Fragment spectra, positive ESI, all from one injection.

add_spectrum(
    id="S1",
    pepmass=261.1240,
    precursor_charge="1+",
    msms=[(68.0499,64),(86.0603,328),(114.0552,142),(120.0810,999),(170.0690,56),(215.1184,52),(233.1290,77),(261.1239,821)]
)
Composition C14H17N2O3+; not identified further. Class: Carboxylic acids and derivatives. Possibly formed in the source. Retention 3.9 min.
Peaks:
  261.1239 C14H17N2O3+ (precursor)
  233.1290 C13H17N2O2+ loss of CO
  215.1184 C13H15N2O+ loss of CH2O2
  120.0810 C8H10N+ loss of C6H7NO3
  114.0552 C5H8NO2+ loss of C9H9NO
  86.0603 C4H8NO+ loss of C10H9NO2
  68.0499 C4H6N+ loss of C10H11NO3

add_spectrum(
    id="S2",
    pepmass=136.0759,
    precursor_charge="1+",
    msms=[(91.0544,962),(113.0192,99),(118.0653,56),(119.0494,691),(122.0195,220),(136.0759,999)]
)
Composition C8H10NO+; not identified further. Possibly formed in the source. Retention 0.9 min.
Peaks:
  136.0759 C8H10NO+ (precursor)
  119.0494 C8H7O+ loss of NH3
  118.0653 C8H8N+ loss of H2O
  91.0544 C7H7+ loss of CH3NO

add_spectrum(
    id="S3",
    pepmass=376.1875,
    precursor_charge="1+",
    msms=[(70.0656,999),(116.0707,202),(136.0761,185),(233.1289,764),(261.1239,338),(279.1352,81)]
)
C19H26N3O5+; most likely C19H25N3O5 as [M+H]+. No structure assigned. Retention 1.6 min.
Chance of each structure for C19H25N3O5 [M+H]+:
  Pro-Tyr-Pro, O=C(NC(Cc1ccc(O)cc1)C(=O)N1CCCC1C(=O)O)C1CCCN1 0.46
  Tyr-Pro-Pro, NC(Cc1ccc(O)cc1)C(=O)N1CCCC1C(=O)N1CCCC1C(=O)O 0.06
  other 0.48
Peaks:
  279.1352 C14H19N2O4+ loss of C5H7NO
  261.1239 C14H17N2O3+ loss of C5H9NO2
  233.1289 C13H17N2O2+ loss of C6H9NO3
  136.0761 C8H10NO+
  116.0707 C5H10NO2+
  70.0656 C4H8N+

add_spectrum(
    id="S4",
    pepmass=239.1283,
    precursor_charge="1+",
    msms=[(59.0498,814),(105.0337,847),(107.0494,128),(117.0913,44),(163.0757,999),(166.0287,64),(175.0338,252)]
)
C13H19O4+; most likely C13H18O4 as [M+H]+. No structure assigned. Retention 7.9 min.
Chance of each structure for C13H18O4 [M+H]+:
  2-[2-(2-methoxyethoxy)ethoxy]-1-phenylethanone, COCCOCCOCC(=O)c1ccccc1 0.14
  1-(2-hydroxypropoxy)propan-2-yl benzoate, CC(O)COCC(C)OC(=O)c1ccccc1 0.09
  other 0.77
Peaks:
  163.0757 C10H11O2+ loss of C3H8O2
  117.0913 C6H13O2+ loss of C7H6O2
  107.0494 C7H7O+ loss of C6H12O3
  105.0337 C7H5O+ loss of C6H14O3
  59.0498 C3H7O+ loss of C10H12O3

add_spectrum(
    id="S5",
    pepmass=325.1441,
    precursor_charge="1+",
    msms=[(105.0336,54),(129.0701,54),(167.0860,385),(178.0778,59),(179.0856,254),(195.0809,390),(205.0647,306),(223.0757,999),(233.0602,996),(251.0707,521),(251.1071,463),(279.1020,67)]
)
Composition C20H21O4+; not identified further. Retention 11.1 min.
Peaks:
  279.1020 C18H15O3+ loss of C2H6O
  251.1071 C17H15O2+ loss of C3H6O2
  251.0707 C16H11O3+ loss of C4H10O
  223.0757 C15H11O2+ loss of C5H10O2
  205.0647 C15H9O+ loss of C5H12O3
  195.0809 C14H11O+ loss of C6H10O3
  179.0856 C14H11+ loss of C6H10O4
  167.0860 C13H11+ loss of C7H10O4
  129.0701 C10H9+ loss of C10H12O4
  105.0336 C7H5O+

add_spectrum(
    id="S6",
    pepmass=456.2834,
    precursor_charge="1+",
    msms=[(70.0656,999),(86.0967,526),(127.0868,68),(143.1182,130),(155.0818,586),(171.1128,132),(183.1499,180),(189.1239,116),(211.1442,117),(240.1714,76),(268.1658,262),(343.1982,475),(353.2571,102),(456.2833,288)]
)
C21H38N5O6+; most likely C21H37N5O6 as [M+H]+. No structure assigned. Class: Polypeptides. Retention 4.1 min.
Peaks:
  456.2833 C21H38N5O6+ (precursor)
  343.1982 C15H27N4O5+ loss of C6H11NO
  268.1658 C13H22N3O3+ loss of C8H16N2O3
  240.1714 C12H22N3O2+
  211.1442 C11H19N2O2+
  189.1239 C8H17N2O3+
  183.1499 C10H19N2O+
  171.1128 C8H15N2O2+
  155.0818 C7H11N2O2+
  143.1182 C7H15N2O+
  127.0868 C6H11N2O+
  86.0967 C5H12N+
  70.0656 C4H8N+

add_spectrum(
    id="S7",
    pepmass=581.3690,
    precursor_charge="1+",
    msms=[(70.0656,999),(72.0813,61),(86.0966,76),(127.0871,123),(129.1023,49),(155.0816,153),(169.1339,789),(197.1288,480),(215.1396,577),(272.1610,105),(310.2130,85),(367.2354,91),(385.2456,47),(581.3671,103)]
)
C28H49N6O7+; most likely C28H48N6O7 as [M+H]+. No structure assigned. Class: Polypeptides. Retention 4.7 min.
Chance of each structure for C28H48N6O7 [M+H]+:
  CC(C)CC(NC(=O)C(NC(=O)C1CCCN1)C(C)C)C(=O)NCC(=O)N1CCCC1C(=O)NC(C(=O)O)C(C)C 0.42
  other 0.58
Peaks:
  581.3671 C28H49N6O7+ (precursor)
  385.2456 C18H33N4O5+ loss of C10H16N2O2
  367.2354 C18H31N4O4+
  310.2130 C16H28N3O3+
  272.1610 C12H22N3O4+
  215.1396 C10H19N2O3+
  197.1288 C10H17N2O2+
  169.1339 C9H17N2O+
  155.0816 C7H11N2O2+
  129.1023 C6H13N2O+
  127.0871 C6H11N2O+
  86.0966 C5H12N+
  72.0813 C4H10N+
  70.0656 C4H8N+

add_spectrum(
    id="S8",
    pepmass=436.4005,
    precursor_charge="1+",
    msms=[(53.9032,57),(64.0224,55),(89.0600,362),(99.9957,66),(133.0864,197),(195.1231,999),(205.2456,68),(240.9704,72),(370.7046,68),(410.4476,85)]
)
C24H54NO5+; most likely C24H50O5 as [M+NH4]+. No structure assigned. Class: Organooxygen compounds. Retention 11.9 min.
Chance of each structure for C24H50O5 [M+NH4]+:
  2-[2-[2-(2-hexadecoxyethoxy)ethoxy]ethoxy]ethanol, CCCCCCCCCCCCCCCCOCCOCCOCCOCCO 0.51
  other 0.49
Peaks:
  195.1231 C8H19O5+

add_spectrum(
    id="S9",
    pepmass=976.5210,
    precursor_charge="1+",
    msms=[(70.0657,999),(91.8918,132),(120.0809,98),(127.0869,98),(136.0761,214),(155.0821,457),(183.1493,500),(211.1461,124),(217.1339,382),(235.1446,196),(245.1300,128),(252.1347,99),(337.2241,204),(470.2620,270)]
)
C49H70N9O12+; most likely C49H69N9O12 as [M+H]+. No structure assigned. Class: Carboxylic acids and derivatives. Retention 5.9 min.
Chance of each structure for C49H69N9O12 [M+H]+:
  CCC(C)C(NC(=O)C1CCCN1C(=O)CNC(=O)C1CCCN1C(=O)C(Cc1ccccc1)NC(=O)C1CCCN1C(=O)C(NC(=O)C(N)Cc1ccc(O)cc1)C(C)C)C(=O)NC(CO)C(=O)O (in silico) 0.11
  other 0.89
Peaks:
  337.2241 C17H29N4O3+
  252.1347 C12H18N3O3+
  235.1446 C13H19N2O2+
  217.1339 C13H17N2O+
  183.1493 C10H19N2O+
  155.0821 C7H11N2O2+
  136.0761 C8H10NO+
  127.0869 C6H11N2O+
  120.0809 C8H10N+
  70.0657 C4H8N+

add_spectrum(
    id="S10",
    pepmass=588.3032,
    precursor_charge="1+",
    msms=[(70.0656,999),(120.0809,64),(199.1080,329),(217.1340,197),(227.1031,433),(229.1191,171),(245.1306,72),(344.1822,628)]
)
C29H42N5O8+; most likely C29H41N5O8 as [M+H]+. No structure assigned. Class: Polypeptides. Retention 4.9 min.
Chance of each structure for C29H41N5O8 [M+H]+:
  CC(C)C(NC(=O)C(CCC(=O)O)NC(=O)C1CCCN1C(=O)C(Cc1ccccc1)NC(=O)C1CCCN1)C(=O)O (in silico) 0.17
  CC(C)C(NC(=O)C(CCC(=O)O)NC(=O)C1CCCN1C(=O)C1CCCN1C(=O)C(N)Cc1ccccc1)C(=O)O (in silico) 0.05
  other 0.78
Peaks:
  344.1822 C15H26N3O6+
  229.1191 C10H17N2O4+
  227.1031 C10H15N2O4+
  217.1340 C13H17N2O+
  199.1080 C9H15N2O3+
  120.0809 C8H10N+
  70.0656 C4H8N+

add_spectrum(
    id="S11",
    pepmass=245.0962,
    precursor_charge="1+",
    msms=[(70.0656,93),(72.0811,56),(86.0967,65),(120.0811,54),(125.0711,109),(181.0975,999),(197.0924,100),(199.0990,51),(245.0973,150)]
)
C10H17N2O3S+; most likely C10H16N2O3S as [M+H]+. No structure assigned. Class: Carboxylic acids and derivatives. Retention 1.1 min.
Chance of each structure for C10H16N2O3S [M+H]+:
  Cyclo(L-Pro-OMet), C[S+]([O-])CCC1NC(=O)C2CCCN2C1=O 0.50
  other 0.50
Peaks:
  245.0973 C10H17N2O3S+ (precursor)
  197.0924 C9H13N2O3+ loss of CH4S
  181.0975 C9H13N2O2+ loss of CH4OS
  125.0711 C6H9N2O+ loss of C4H8O2S
  120.0811 C8H10N+ loss of C2H7NO3S
  86.0967 C5H12N+ loss of C5H5NO3S
  72.0811 C4H10N+ loss of C6H7NO3S
  70.0656 C4H8N+ loss of C6H9NO3S

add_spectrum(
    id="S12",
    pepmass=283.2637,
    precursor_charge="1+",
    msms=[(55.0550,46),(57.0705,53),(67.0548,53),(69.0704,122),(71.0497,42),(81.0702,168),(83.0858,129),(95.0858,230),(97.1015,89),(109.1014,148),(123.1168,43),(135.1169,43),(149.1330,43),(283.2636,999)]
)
C18H35O2+; most likely C18H34O2 as [M+H]+. No structure assigned. Retention 11.7 min.
Peaks:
  283.2636 C18H35O2+ (precursor)
  149.1330 C11H17+ loss of C7H18O2
  135.1169 C10H15+ loss of C8H20O2
  123.1168 C9H15+ loss of C9H20O2
  109.1014 C8H13+ loss of C10H22O2
  97.1015 C7H13+ loss of C11H22O2
  95.0858 C7H11+ loss of C11H24O2
  83.0858 C6H11+
  81.0702 C6H9+
  71.0497 C4H7O+
  69.0704 C5H9+
  67.0548 C5H7+
  57.0705 C4H9+
  55.0550 C4H7+

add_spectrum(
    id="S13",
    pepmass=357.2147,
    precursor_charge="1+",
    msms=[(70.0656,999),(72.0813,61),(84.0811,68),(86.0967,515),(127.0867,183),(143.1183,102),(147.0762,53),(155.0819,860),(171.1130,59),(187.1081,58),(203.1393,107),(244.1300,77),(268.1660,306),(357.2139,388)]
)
C16H29N4O5+; most likely C16H28N4O5 as [M+H]+. No structure assigned. Class: Polypeptides. Retention 1.3 min.
Chance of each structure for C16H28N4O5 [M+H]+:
  CCC(C)C(NC(=O)CNC(=O)C1CCCN1)C(=O)NC(C)C(=O)O (in silico) 0.08
  CC(C)CC(NC(=O)CNC(=O)C1CCCN1)C(=O)NC(C)C(=O)O (in silico) 0.03
  other 0.89
Peaks:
  357.2139 C16H29N4O5+ (precursor)
  268.1660 C13H22N3O3+ loss of C3H7NO2
  244.1300 C10H18N3O4+ loss of C6H11NO
  203.1393 C9H19N2O3+ loss of C7H10N2O2
  187.1081 C8H15N2O3+ loss of C8H14N2O2
  171.1130 C8H15N2O2+ loss of C8H14N2O3
  155.0819 C7H11N2O2+
  147.0762 C5H11N2O3+
  143.1183 C7H15N2O+
  127.0867 C6H11N2O+
  86.0967 C5H12N+
  84.0811 C5H10N+
  72.0813 C4H10N+
  70.0656 C4H8N+

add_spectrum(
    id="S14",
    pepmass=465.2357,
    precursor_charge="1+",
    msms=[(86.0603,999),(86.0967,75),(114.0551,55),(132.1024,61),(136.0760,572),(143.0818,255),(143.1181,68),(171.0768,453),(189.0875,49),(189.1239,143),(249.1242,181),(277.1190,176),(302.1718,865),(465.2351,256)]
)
C22H33N4O7+; most likely C22H32N4O7 as [M+H]+. No structure assigned. Class: Carboxylic acids and derivatives. Retention 4.0 min.
Peaks:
  465.2351 C22H33N4O7+ (precursor)
  302.1718 C13H24N3O5+ loss of C9H9NO2
  277.1190 C14H17N2O4+ loss of C8H16N2O3
  249.1242 C13H17N2O3+
  189.1239 C8H17N2O3+
  189.0875 C7H13N2O4+
  171.0768 C7H11N2O3+
  143.1181 C7H15N2O+
  143.0818 C6H11N2O2+
  136.0760 C8H10NO+
  132.1024 C6H14NO2+
  114.0551 C5H8NO2+
  86.0967 C5H12N+
  86.0603 C4H8NO+

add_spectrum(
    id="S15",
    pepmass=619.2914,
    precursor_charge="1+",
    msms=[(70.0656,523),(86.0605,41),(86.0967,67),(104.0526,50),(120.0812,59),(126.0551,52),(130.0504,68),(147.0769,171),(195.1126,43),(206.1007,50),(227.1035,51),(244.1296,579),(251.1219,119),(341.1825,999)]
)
C29H43N6O7S+; most likely C29H42N6O7S as [M+H]+. No structure assigned. Class: Polypeptides. Retention 4.5 min.
Chance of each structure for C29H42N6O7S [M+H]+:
  CSCCC(N)C(=O)NC(Cc1ccccc1)C(=O)N1CCCC1C(=O)N1CCCC1C(=O)NC(CCC(N)=O)C(=O)O (in silico) 0.23
  other 0.77
Peaks:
  341.1825 C15H25N4O5+
  251.1219 C13H19N2OS+
  244.1296 C10H18N3O4+
  206.1007 C12H16NS+
  195.1126 C10H15N2O2+
  147.0769 C5H11N2O3+
  130.0504 C5H8NO3+
  126.0551 C6H8NO2+
  120.0812 C8H10N+
  104.0526 C4H10NS+
  86.0967 C5H12N+
  86.0605 C4H8NO+
  70.0656 C4H8N+

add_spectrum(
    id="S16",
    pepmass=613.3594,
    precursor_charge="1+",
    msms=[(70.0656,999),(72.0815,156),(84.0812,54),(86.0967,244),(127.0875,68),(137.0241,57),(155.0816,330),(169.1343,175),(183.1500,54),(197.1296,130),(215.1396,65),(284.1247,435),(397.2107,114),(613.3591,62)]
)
C28H49N6O9+; most likely C28H48N6O9 as [M+H]+. No structure assigned. Retention 4.3 min.
Peaks:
  613.3591 C28H49N6O9+ (precursor)
  397.2107 C20H31NO7+•
  284.1247 C12H18N3O5+
  215.1396 C10H19N2O3+
  197.1296 C10H17N2O2+
  183.1500 C10H19N2O+
  169.1343 C9H17N2O+
  155.0816 C7H11N2O2+
  137.0241 C7H5O3+
  127.0875 C6H11N2O+
  86.0967 C5H12N+
  84.0812 C5H10N+
  72.0815 C4H10N+
  70.0656 C4H8N+

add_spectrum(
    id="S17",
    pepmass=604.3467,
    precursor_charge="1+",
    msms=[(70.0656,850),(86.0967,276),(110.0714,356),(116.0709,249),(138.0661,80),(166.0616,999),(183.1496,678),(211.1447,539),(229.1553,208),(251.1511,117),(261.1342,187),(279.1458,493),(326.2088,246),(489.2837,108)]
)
C29H46N7O7+; most likely C29H45N7O7 as [M+H]+. No structure assigned. Class: Polypeptides. Retention 5.4 min.
Peaks:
  489.2837 C24H37N6O5+ loss of C5H9NO2
  279.1458 C13H19N4O3+
  251.1511 C12H19N4O2+
  229.1553 C11H21N2O3+
  211.1447 C11H19N2O2+
  183.1496 C10H19N2O+
  166.0616 C7H8N3O2+
  138.0661 C6H8N3O+
  116.0709 C5H10NO2+
  110.0714 C5H8N3+
  86.0967 C5H12N+
  70.0656 C4H8N+

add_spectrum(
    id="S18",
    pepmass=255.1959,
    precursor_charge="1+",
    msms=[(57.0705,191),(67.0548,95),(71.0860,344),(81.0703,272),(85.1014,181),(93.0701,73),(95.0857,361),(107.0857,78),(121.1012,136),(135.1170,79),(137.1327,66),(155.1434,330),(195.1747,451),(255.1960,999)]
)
Composition C15H27O3+; not identified further. Retention 10.4 min.
Chance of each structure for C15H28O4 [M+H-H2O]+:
  CCCCCCCCCC(=O)CCC(O)CC(=O)O (in silico) 0.12
  5-[(1S)-1,5-dihydroxyundecyl]oxolan-2-one, CCCCCCC(O)CCCC(O)C1CCC(=O)O1 0.03
  other 0.85
Peaks:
  255.1960 C15H27O3+ (precursor)
  195.1747 C13H23O+ loss of C2H4O2
  155.1434 C10H19O+ loss of C5H8O2
  137.1327 C10H17+ loss of C5H10O3
  135.1170 C10H15+ loss of C5H12O3
  121.1012 C9H13+ loss of C6H14O3
  107.0857 C8H11+ loss of C7H16O3
  95.0857 C7H11+ loss of C8H16O3
  93.0701 C7H9+ loss of C8H18O3
  85.1014 C6H13+ loss of C9H14O3
  81.0703 C6H9+ loss of C9H18O3
  71.0860 C5H11+ loss of C10H16O3
  67.0548 C5H7+ loss of C10H20O3
  57.0705 C4H9+ loss of C11H18O3

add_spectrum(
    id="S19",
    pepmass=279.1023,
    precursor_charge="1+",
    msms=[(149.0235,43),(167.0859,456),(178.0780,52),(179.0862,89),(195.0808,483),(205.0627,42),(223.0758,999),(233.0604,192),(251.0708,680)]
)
Composition C18H15O3+; not identified further. Retention 11.0 min.
Peaks:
  251.0708 C16H11O3+ loss of C2H4
  233.0604 C16H9O2+ loss of C2H6O
  223.0758 C15H11O2+ loss of C3H4O
  195.0808 C14H11O+ loss of C4H4O2
  179.0862 C14H11+ loss of C4H4O3
  167.0859 C13H11+ loss of C5H4O3
  149.0235 C8H5O3+ loss of C10H10

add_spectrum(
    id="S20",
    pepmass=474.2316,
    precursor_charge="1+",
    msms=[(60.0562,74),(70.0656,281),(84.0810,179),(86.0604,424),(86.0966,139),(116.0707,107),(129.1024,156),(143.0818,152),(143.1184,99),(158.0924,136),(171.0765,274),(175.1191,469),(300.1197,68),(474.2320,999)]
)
C18H32N7O8+; most likely C18H31N7O8 as [M+H]+. No structure assigned. Class: Polypeptides. Retention 1.1 min.
Peaks:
  474.2320 C18H32N7O8+ (precursor)
  300.1197 C12H18N3O6+ loss of C6H14N4O2
  175.1191 C6H15N4O2+
  171.0765 C7H11N2O3+
  158.0924 C6H12N3O2+
  143.1184 C7H15N2O+
  143.0818 C6H11N2O2+
  129.1024 C6H13N2O+
  116.0707 C5H10NO2+
  86.0966 C5H12N+
  86.0604 C4H8NO+
  84.0810 C5H10N+
  70.0656 C4H8N+

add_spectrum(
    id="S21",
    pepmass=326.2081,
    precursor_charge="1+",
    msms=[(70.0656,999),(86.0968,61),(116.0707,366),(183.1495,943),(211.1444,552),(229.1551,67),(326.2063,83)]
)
C16H28N3O4+; most likely C16H27N3O4 as [M+H]+. No structure assigned. Class: Carboxylic acids and derivatives. Retention 2.0 min.
Chance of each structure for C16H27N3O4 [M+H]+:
  Pro-Leu-Pro, CC(C)CC(NC(=O)C1CCCN1)C(=O)N1CCCC1C(=O)O 0.21
  Pro-Ile-Pro, CCC(C)C(NC(=O)C1CCCN1)C(=O)N1CCCC1C(=O)O 0.18
  other 0.61
Peaks:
  326.2063 C16H28N3O4+ (precursor)
  229.1551 C11H21N2O3+ loss of C5H7NO
  211.1444 C11H19N2O2+ loss of C5H9NO2
  183.1495 C10H19N2O+ loss of C6H9NO3
  116.0707 C5H10NO2+
  86.0968 C5H12N+
  70.0656 C4H8N+

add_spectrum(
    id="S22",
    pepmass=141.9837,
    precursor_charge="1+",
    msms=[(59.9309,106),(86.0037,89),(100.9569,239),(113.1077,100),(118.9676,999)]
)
Not annotated. Retention 8.8 min.

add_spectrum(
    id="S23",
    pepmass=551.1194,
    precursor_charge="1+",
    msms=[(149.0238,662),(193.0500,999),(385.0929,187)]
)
Composition C28H23O12+; not identified further. Class: Carboxylic acids and derivatives. Retention 10.4 min.
Peaks:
  385.0929 C20H17O8+ loss of C8H6O4
  193.0500 C10H9O4+
  149.0238 C8H5O3+

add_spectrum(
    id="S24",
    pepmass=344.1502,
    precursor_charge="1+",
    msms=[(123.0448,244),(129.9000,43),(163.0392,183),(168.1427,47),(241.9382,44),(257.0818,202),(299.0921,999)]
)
Ion formula probably C19H22NO5+. Retention 8.4 min.
Peaks:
  299.0921 C17H15O5+ loss of C2H7N
  257.0818 C15H13O4+ loss of C4H9NO
  163.0392 C9H7O3+ loss of C10H15NO2
  123.0448 C7H7O2+

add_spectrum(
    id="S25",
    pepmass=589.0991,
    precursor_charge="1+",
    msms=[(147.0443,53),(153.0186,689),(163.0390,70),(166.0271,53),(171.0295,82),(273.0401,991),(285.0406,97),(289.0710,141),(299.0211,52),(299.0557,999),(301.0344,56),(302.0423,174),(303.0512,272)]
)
Composition C30H21O13+; not identified further. Retention 9.2 min.
Peaks:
  303.0512 C15H11O7+
  302.0423 C15H10O7+•
  301.0344 C15H9O7+
  299.0557 C16H11O6+
  289.0710 C15H13O6+
  285.0406 C15H9O6+
  273.0401 C14H9O6+
  171.0295 C7H7O5+
  163.0390 C9H7O3+
  153.0186 C7H5O4+
  147.0443 C9H7O2+

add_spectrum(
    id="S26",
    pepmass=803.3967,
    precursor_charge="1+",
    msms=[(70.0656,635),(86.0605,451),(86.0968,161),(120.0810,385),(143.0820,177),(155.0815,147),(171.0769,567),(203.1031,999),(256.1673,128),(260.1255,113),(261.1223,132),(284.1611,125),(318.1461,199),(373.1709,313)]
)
Composition C37H55N8O12+; not identified further. Class: Polypeptides. Retention 4.8 min.
Peaks:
  284.1611 C13H22N3O4+
  261.1223 C12H15N5O2+•
  203.1031 C8H15N2O4+
  171.0769 C7H11N2O3+
  155.0815 C7H11N2O2+
  143.0820 C6H11N2O2+
  120.0810 C8H10N+
  86.0968 C5H12N+
  86.0605 C4H8NO+
  70.0656 C4H8N+

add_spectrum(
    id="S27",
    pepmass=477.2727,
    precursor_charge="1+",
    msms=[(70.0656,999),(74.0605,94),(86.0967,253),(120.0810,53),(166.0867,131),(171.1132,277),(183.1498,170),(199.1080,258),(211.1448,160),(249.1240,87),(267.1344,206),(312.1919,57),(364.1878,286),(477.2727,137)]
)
C24H37N4O6+; most likely C24H36N4O6 as [M+H]+. No structure assigned. Class: Polypeptides. Retention 4.8 min.
Chance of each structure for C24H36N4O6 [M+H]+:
  CCC(C)C(N)C(=O)N1CCCC1C(=O)NC(C(=O)NC(Cc1ccccc1)C(=O)O)C(C)O (in silico) 0.21
  other 0.79
Peaks:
  477.2727 C24H37N4O6+ (precursor)
  364.1878 C18H26N3O5+ loss of C6H11NO
  312.1919 C15H26N3O4+ loss of C9H11NO2
  267.1344 C13H19N2O4+
  249.1240 C13H17N2O3+
  211.1448 C11H19N2O2+
  199.1080 C9H15N2O3+
  183.1498 C10H19N2O+
  171.1132 C8H15N2O2+
  166.0867 C9H12NO2+
  120.0810 C8H10N+
  86.0967 C5H12N+
  74.0605 C3H8NO+
  70.0656 C4H8N+

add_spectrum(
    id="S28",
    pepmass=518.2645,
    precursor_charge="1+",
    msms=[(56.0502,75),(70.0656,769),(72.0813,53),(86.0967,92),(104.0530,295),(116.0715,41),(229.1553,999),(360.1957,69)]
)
C22H40N5O7S+; most likely C22H39N5O7S as [M+H]+. No structure assigned. Retention 4.1 min.
Peaks:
  360.1957 C16H30N3O4S+ loss of C6H10N2O3
  229.1553 C11H21N2O3+
  116.0715 C5H10NO2+
  104.0530 C4H10NS+
  86.0967 C5H12N+
  72.0813 C4H10N+
  70.0656 C4H8N+
  56.0502 C3H6N+

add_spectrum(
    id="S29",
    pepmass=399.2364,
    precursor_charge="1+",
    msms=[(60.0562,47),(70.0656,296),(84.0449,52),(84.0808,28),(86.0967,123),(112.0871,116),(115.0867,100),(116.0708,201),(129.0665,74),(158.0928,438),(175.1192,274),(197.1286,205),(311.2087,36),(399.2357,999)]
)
C17H31N6O5+; most likely C17H30N6O5 as [M+H]+. No structure assigned. Class: Polypeptides. Retention 1.3 min.
Chance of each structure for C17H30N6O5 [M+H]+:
  CC(C)CC(NC(=O)C1CCC(=O)N1)C(=O)NC(CCCN=C(N)N)C(=O)O 0.45
  Pyroglutamylisoleucylarginine, CCC(C)C(NC(=O)C1CCC(=O)N1)C(=O)NC(CCCN=C(N)N)C(=O)O 0.12
  other 0.43
Peaks:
  399.2357 C17H31N6O5+ (precursor)
  311.2087 C15H27N4O3+ loss of C2H4N2O2
  197.1286 C10H17N2O2+
  175.1192 C6H15N4O2+
  158.0928 C6H12N3O2+
  129.0665 C5H9N2O2+
  116.0708 C5H10NO2+
  115.0867 C5H11N2O+
  112.0871 C5H10N3+
  86.0967 C5H12N+
  84.0808 C5H10N+
  84.0449 C4H6NO+
  70.0656 C4H8N+

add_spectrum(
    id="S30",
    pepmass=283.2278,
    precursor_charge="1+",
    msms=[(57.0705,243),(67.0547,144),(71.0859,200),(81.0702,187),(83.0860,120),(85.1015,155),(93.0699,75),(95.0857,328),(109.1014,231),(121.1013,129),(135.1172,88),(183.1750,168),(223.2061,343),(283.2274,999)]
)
Composition C17H31O3+; not identified further. Retention 11.1 min.
Peaks:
  283.2274 C17H31O3+ (precursor)
  223.2061 C15H27O+ loss of C2H4O2
  183.1750 C12H23O+ loss of C5H8O2
  135.1172 C10H15+ loss of C7H16O3
  121.1013 C9H13+ loss of C8H18O3
  109.1014 C8H13+ loss of C9H18O3
  95.0857 C7H11+ loss of C10H20O3
  93.0699 C7H9+ loss of C10H22O3
  85.1015 C6H13+ loss of C11H18O3
  83.0860 C6H11+
  81.0702 C6H9+
  71.0859 C5H11+
  67.0547 C5H7+
  57.0705 C4H9+

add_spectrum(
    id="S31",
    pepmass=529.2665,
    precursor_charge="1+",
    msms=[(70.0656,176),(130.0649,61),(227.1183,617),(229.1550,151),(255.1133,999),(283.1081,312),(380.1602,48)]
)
Composition C27H37N4O7+; not identified further. Another ion of the same compound would help confirm this. Retention 7.5 min.
Peaks:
  380.1602 C21H22N3O4+ loss of C6H15NO3
  283.1081 C16H15N2O3+
  255.1133 C15H15N2O2+
  229.1550 C11H21N2O3+
  227.1183 C14H15N2O+
  130.0649 C9H8N+
  70.0656 C4H8N+

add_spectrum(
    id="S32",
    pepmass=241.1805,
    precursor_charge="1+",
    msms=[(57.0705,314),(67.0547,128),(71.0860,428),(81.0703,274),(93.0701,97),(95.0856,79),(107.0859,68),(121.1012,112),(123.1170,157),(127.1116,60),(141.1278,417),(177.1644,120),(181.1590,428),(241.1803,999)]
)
Composition C14H25O3+; not identified further. Retention 9.7 min.
Peaks:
  241.1803 C14H25O3+ (precursor)
  181.1590 C12H21O+ loss of C2H4O2
  177.1644 C13H21+ loss of CH2O2 + H2O
  141.1278 C9H17O+ loss of C5H8O2
  127.1116 C8H15O+ loss of C6H10O2
  123.1170 C9H15+ loss of C5H10O3
  121.1012 C9H13+ loss of C5H12O3
  107.0859 C8H11+ loss of C6H14O3
  95.0856 C7H11+ loss of C7H14O3
  93.0701 C7H9+ loss of C7H16O3
  81.0703 C6H9+ loss of C8H16O3
  71.0860 C5H11+ loss of C9H14O3
  67.0547 C5H7+ loss of C9H18O3
  57.0705 C4H9+ loss of C10H16O3

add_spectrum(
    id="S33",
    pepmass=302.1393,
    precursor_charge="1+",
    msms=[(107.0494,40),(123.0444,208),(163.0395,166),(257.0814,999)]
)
Formula C17H19NO4 ([M+H]+), rings plus double bonds: 9. No structure assigned. Retention 6.8 min.
Peaks:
  257.0814 C15H13O4+ loss of C2H7N
  163.0395 C9H7O3+ loss of C8H13NO
  123.0444 C7H7O2+ loss of C10H13NO2
  107.0494 C7H7O+ loss of C10H13NO3

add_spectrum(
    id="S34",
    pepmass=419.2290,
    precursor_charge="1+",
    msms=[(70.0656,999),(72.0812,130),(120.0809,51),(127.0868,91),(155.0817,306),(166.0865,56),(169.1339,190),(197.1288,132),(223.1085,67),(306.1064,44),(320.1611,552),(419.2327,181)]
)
C21H31N4O5+; most likely C21H30N4O5 as [M+H]+. No structure assigned. Class: Polypeptides. Retention 4.2 min.
Chance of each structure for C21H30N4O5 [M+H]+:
  CC(C)C(NC(=O)C1CCCN1C(=O)CN)C(=O)NC(Cc1ccccc1)C(=O)O (in silico) 0.16
  other 0.84
Peaks:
  419.2327 C21H31N4O5+ (precursor)
  320.1611 C16H22N3O4+ loss of C5H9NO
  223.1085 C11H15N2O3+ loss of C10H16N2O2
  197.1288 C10H17N2O2+
  169.1339 C9H17N2O+
  166.0865 C9H12NO2+
  155.0817 C7H11N2O2+
  127.0868 C6H11N2O+
  120.0809 C8H10N+
  72.0812 C4H10N+
  70.0656 C4H8N+

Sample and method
Organism or sample type: E. coli strain K12
MS platform: Q Exactive
Sample: setting: anaerobic culture; extract: methanol-water (1:1); medium: diluted BHI (5x) with added chemical compounds; method: C18 reverse phase, positive mode, Q Exactive; time: 48 h
Dataset: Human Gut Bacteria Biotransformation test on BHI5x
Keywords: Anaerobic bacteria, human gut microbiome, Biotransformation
